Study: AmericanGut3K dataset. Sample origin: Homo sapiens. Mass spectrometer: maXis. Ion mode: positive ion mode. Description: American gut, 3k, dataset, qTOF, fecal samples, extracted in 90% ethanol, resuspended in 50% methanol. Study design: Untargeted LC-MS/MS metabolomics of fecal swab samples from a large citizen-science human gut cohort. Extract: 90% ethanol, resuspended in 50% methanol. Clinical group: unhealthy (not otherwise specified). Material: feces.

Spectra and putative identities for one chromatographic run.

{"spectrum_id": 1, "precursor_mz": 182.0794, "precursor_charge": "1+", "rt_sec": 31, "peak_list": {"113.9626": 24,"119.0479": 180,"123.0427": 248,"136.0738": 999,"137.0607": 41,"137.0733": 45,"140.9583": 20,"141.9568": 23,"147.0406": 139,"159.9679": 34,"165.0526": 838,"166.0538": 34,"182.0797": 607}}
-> Tyrosine, C9H11NO3, [M+H]+, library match (level 2). SMILES NC(Cc1ccc(O)cc1)C(=O)O.
Peak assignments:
119.0479 = C8H7O+ loss of CH5NO2
123.0427 = C7H7O2+ loss of C2H5NO
136.0738 = C8H10NO+ loss of CH2O2
165.0526 = C9H9O3+ loss of NH3
182.0797 = C9H12NO3+ precursor

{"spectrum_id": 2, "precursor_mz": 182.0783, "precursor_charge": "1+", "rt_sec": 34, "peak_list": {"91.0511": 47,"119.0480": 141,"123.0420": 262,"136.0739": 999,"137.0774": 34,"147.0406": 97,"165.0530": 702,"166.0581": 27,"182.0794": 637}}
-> [M+H]+ of C9H11NO3: Tyrosine, NC(Cc1ccc(O)cc1)C(=O)O.
Ranked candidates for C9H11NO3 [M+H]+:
Tyrosine, NC(Cc1ccc(O)cc1)C(=O)O (0.94)
not listed (0.06)
Peak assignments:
119.0480 = C8H7O+ loss of CH5NO2
123.0420 = C7H7O2+ loss of C2H5NO
136.0739 = C8H10NO+ tyrosine immonium
165.0530 = C9H9O3+ loss of NH3
182.0794 = C9H12NO3+ precursor

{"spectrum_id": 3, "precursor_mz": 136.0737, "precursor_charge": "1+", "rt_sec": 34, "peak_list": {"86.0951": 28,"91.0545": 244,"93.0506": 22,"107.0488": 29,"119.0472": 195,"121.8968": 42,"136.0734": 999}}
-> The ion is C8H10NO+. Possibly formed in the source.
Peak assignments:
91.0545 = C7H7+ loss of CH3NO
107.0488 = C7H7O+ loss of CH3N
119.0472 = C8H7O+ loss of NH3
136.0734 = C8H10NO+ precursor

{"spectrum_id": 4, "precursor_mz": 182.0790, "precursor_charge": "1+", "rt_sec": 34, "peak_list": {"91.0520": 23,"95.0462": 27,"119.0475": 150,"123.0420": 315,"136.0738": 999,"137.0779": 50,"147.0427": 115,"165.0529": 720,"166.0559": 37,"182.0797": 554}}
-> [M+H]+ of C9H11NO3: Tyrosine, NC(Cc1ccc(O)cc1)C(=O)O. Class: Carboxylic acids and derivatives.
Ranked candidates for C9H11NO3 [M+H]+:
Tyrosine, NC(Cc1ccc(O)cc1)C(=O)O (0.94)
not listed (0.06)
Peak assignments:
119.0475 = C8H7O+ loss of CH5NO2
123.0420 = C7H7O2+ loss of C2H5NO
136.0738 = C8H10NO+ tyrosine immonium
147.0427 = C9H7O2+ loss of H2O + NH3
165.0529 = C9H9O3+ loss of NH3
182.0797 = C9H12NO3+ precursor

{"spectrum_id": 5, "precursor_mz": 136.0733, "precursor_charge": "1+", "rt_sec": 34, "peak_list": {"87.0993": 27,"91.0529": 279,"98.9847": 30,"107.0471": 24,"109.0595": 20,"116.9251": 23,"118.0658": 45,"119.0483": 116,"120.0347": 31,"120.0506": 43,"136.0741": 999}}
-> The ion is C8H10NO+. Possibly formed in the source.
Peak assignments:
91.0529 = C7H7+ loss of CH3NO
107.0471 = C7H7O+ loss of CH3N
118.0658 = C8H8N+ loss of H2O
119.0483 = C8H7O+ loss of NH3
136.0741 = C8H10NO+ precursor

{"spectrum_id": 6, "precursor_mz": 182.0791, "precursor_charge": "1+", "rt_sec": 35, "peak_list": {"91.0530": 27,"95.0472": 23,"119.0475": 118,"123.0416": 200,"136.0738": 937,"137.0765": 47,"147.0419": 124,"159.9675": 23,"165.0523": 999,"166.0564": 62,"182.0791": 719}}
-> [M+H]+ of C9H11NO3: Tyrosine, NC(Cc1ccc(O)cc1)C(=O)O.
Ranked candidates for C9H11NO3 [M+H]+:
Tyrosine, NC(Cc1ccc(O)cc1)C(=O)O (0.94)
not listed (0.06)
Peak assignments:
119.0475 = C8H7O+ loss of CH5NO2
123.0416 = C7H7O2+ loss of C2H5NO
136.0738 = C8H10NO+ tyrosine immonium
147.0419 = C9H7O2+ loss of H2O + NH3
165.0523 = C9H9O3+ loss of NH3
182.0791 = C9H12NO3+ precursor

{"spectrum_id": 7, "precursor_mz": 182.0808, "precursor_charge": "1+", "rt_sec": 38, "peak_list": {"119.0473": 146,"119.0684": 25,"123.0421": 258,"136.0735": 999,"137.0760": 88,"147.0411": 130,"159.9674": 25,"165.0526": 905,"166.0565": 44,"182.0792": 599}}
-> [M+H]+, C9H11NO3, NC(Cc1ccc(O)cc1)C(=O)O, Tyrosine [level 2].
Peak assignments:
119.0473 = C8H7O+ loss of CH5NO2
123.0421 = C7H7O2+ loss of C2H5NO
136.0735 = C8H10NO+ loss of CH2O2
147.0411 = C9H7O2+ loss of H2O + NH3
165.0526 = C9H9O3+ loss of NH3
182.0792 = C9H12NO3+ precursor

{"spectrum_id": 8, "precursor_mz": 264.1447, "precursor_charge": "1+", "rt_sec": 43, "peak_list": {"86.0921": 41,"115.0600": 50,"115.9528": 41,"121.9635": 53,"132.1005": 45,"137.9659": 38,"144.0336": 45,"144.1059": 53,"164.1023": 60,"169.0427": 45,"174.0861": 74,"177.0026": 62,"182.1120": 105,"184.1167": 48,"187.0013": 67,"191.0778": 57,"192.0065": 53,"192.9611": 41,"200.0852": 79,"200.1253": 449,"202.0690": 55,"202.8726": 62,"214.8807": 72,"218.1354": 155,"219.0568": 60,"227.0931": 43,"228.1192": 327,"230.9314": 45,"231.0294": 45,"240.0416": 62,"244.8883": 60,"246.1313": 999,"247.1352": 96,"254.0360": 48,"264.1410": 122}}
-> Ion C11H22NO6+, likely [M+H]+ of C11H21NO6; structure open.
Ranked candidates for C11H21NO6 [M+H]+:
CC(C)CC(NCC(=O)C(O)C(O)CO)C(=O)O (0.19)
CC(C)CC(NCC1(O)OCC(O)C1O)C(=O)O (in silico) (0.11)
CCC(C)C(NCC(=O)C(O)C(O)CO)C(=O)O (0.04)
not listed (0.66)
Peak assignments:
132.1005 = C6H14NO2+
200.1253 = C10H18NO3+ loss of CH2O2 + H2O
202.0690 = C8H12NO5+ loss of C3H10O
218.1354 = C10H20NO4+ loss of CH2O2
228.1192 = C11H18NO4+ loss of 2 H2O
246.1313 = C11H20NO5+ loss of H2O
264.1410 = C11H22NO6+ precursor

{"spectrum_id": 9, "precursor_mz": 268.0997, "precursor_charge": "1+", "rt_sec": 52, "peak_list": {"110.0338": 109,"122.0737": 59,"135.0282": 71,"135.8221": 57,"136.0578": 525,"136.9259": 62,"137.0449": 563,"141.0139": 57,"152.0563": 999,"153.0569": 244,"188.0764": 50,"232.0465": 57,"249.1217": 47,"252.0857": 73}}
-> Ion C10H14N5O4+, likely [M+H]+ of C10H13N5O4; structure open.
Ranked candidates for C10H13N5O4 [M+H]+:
2'-Deoxyguanosine, N=c1nc(O)c2ncn(C3CC(O)C(CO)O3)c2[nH]1 (0.14)
not listed (0.86)
Peak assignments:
110.0338 = C4H4N3O+
135.0282 = C5H3N4O+
137.0449 = C5H5N4O+
152.0563 = C5H6N5O+
188.0764 = C5H10N5O3+ loss of C5H4O

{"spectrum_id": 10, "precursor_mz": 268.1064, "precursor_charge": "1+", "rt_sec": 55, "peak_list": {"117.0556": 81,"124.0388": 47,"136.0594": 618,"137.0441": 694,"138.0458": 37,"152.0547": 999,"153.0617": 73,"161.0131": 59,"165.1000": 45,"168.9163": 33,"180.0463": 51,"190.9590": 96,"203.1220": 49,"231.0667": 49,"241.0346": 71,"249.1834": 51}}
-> Ion C10H14N5O4+, likely [M+H]+ of C10H13N5O4; structure open. Class: Purine nucleosides.
Ranked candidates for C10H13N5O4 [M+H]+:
2'-Deoxyguanosine, N=c1nc(O)c2ncn(C3CC(O)C(CO)O3)c2[nH]1 (0.14)
not listed (0.86)
Peak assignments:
124.0388 = C6H6NO2+
137.0441 = C5H5N4O+
152.0547 = C5H6N5O+
165.1000 = C9H13N2O+

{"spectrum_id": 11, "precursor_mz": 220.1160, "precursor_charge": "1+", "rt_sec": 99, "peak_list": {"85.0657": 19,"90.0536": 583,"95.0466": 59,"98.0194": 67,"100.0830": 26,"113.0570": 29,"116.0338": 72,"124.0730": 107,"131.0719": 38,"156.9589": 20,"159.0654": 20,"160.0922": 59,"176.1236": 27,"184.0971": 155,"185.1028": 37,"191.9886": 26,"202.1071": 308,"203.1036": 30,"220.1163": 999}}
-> Tentative: pantothenic acid (C9H17NO5, [M+H]+), CC(C)(CO)C(O)C(=O)NCCC(=O)O, or a close isomer.
Peak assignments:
85.0657 = C5H9O+
90.0536 = C3H8NO2+
95.0466 = C6H7O+
116.0338 = C4H6NO3+
124.0730 = C7H10NO+ loss of C2H8O4
184.0971 = C9H14NO3+ loss of 2 H2O
202.1071 = C9H16NO4+ loss of H2O
220.1163 = C9H18NO5+ precursor

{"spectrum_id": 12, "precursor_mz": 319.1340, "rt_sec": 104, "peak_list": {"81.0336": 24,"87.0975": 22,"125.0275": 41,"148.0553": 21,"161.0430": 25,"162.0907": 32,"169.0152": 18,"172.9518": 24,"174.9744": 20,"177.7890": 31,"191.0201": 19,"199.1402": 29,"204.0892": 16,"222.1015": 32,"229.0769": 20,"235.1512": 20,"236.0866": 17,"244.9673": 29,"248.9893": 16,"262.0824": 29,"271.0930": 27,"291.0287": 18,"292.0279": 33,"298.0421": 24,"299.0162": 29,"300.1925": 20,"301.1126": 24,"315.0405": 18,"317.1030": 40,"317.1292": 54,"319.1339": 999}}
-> Not annotated.

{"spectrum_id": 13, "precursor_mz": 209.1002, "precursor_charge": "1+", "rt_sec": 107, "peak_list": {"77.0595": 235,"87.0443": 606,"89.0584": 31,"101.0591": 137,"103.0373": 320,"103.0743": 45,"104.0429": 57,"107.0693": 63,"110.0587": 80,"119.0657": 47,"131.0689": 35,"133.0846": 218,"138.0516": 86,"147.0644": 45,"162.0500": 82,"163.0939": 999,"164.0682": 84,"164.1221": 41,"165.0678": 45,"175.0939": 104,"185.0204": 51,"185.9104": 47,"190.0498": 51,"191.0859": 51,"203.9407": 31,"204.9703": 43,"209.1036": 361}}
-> The ion is C8H17O6+.
Peak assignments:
77.0595 = C3H9O2+
87.0443 = C4H7O2+
101.0591 = C5H9O2+
103.0373 = C4H7O3+
103.0743 = C5H11O2+
107.0693 = C4H11O3+
133.0846 = C6H13O3+ loss of C2H4O3
147.0644 = C6H11O4+ loss of C2H6O2
163.0939 = C7H15O4+ loss of CH2O2

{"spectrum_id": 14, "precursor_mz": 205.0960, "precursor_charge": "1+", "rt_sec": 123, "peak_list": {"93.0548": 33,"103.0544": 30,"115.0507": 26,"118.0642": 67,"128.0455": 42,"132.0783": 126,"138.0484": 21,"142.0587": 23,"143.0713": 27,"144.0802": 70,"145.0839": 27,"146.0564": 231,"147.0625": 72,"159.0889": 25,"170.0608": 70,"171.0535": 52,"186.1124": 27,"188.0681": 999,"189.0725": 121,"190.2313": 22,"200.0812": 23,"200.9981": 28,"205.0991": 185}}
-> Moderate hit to Tryptophan, NC(Cc1c[nH]c2ccccc12)C(=O)O; C11H12N2O2 as [M+H]+. The formula is firmer than the structure. The spectrum does not separate it from O=C(O)CNCc1c[nH]c2ccccc12.
Peak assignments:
118.0642 = C8H8N+ loss of C3H5NO2
132.0783 = C9H10N+ loss of C2H3NO2
144.0802 = C10H10N+ loss of CH3NO2
159.0889 = C10H11N2+ loss of CH2O2
188.0681 = C11H10NO2+ loss of NH3

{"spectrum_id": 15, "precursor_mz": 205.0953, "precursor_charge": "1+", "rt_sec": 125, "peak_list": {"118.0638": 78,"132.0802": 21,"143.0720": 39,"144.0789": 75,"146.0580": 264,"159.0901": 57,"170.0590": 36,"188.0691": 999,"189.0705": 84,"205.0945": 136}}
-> Level 2: Tryptophan | C11H12N2O2 | [M+H]+ | NC(Cc1c[nH]c2ccccc12)C(=O)O The spectrum does not separate it from O=C(O)CNCc1c[nH]c2ccccc12.
Peak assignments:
118.0638 = C8H8N+ loss of C3H5NO2
132.0802 = C9H10N+ loss of C2H3NO2
144.0789 = C10H10N+ loss of CH3NO2
146.0580 = C9H8NO+ loss of C2H5NO
159.0901 = C10H11N2+ loss of CH2O2
170.0590 = C11H8NO+ loss of H2O + NH3
188.0691 = C11H10NO2+ loss of NH3
205.0945 = C11H13N2O2+ precursor

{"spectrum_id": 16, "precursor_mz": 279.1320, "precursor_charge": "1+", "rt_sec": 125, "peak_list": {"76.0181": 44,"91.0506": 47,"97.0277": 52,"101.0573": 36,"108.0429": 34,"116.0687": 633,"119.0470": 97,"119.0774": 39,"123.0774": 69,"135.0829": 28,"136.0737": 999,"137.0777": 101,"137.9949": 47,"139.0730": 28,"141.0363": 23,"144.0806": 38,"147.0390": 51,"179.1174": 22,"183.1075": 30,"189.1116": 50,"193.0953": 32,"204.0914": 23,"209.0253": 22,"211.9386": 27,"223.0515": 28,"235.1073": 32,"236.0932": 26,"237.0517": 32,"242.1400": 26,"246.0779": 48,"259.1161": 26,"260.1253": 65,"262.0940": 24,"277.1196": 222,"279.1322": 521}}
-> C14H18N2O4, [M+H]+: tyrosyl-proline or an isomer (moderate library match). NC(Cc1ccc(O)cc1)C(=O)N1CCCC1C(=O)O.
Peak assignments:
91.0506 = C2H7N2O2+
116.0687 = C5H10NO2+
119.0470 = C8H7O+
136.0737 = C8H10NO+
147.0390 = C4H7N2O4+
279.1322 = C14H19N2O4+ precursor

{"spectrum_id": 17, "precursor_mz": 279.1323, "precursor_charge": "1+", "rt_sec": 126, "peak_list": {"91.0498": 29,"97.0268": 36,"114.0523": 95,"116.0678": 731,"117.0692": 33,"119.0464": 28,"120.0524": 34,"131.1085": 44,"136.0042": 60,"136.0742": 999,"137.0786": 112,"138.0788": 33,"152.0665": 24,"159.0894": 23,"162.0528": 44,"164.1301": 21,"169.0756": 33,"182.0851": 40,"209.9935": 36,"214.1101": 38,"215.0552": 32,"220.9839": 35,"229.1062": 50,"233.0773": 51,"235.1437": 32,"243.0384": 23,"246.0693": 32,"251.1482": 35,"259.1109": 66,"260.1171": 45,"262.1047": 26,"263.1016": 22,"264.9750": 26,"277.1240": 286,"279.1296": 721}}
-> Level 3: C14H18N2O4 | [M+H]+ | tyrosyl-proline or isomer | NC(Cc1ccc(O)cc1)C(=O)N1CCCC1C(=O)O.
Peak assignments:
91.0498 = C2H7N2O2+
114.0523 = C5H8NO2+
116.0678 = C5H10NO2+
119.0464 = C8H7O+
136.0742 = C8H10NO+
262.1047 = C14H16NO4+ loss of NH3
279.1296 = C14H19N2O4+ precursor

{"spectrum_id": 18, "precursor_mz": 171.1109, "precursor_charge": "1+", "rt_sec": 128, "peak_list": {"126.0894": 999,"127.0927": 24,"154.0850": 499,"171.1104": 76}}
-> [M+H]+ of C8H14N2O2: Levetiracetam, CCC(C(N)=O)N1CCCC1=O.
Ranked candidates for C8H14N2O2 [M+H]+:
Levetiracetam, CCC(C(N)=O)N1CCCC1=O (0.94)
not listed (0.06)
Peak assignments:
126.0894 = C7H12NO+ loss of CH3NO
154.0850 = C8H12NO2+ loss of NH3
171.1104 = C8H15N2O2+ precursor
